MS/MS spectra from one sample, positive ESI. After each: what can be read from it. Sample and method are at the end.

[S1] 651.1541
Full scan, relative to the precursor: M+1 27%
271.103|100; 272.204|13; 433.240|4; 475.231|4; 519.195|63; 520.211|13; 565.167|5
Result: Level 4: C32H31F3N2O5S | [M+K]+. RT 48.0 min. CE 35.
Peak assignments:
m/z 565.167 C32H28F3O4S+ (H3KN2O lost)
m/z 520.211 C31H29F3NO3+
m/z 519.195 C29H31N2O5S+
m/z 271.103 C11H18F2KN2O+

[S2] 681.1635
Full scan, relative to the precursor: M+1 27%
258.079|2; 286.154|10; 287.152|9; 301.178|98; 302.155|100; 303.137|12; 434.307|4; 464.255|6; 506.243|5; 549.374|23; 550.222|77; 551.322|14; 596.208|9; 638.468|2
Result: Formula only (level 4): C33H33F3N2O6S, [M+K]+. RT 48.6 min. CE 35.
Peak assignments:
m/z 596.208 C33H33F3NO4S+ (KNO2 lost)
m/z 550.222 C32H31F3NO4+
m/z 464.255 C30H33F3N+
m/z 287.152 C15H24KN2O+

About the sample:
Listed for the study as a whole: Petroselinum crispum, blank sample
Mass spectrometer: LTQ-FT (Thermo Fisher Scientific)
This injection: organism: Petroselinum crispum; treatment: cultivation shelf grown, 15N labeled; cultivar: Paramount
Project: LC-MS analysis of parsley
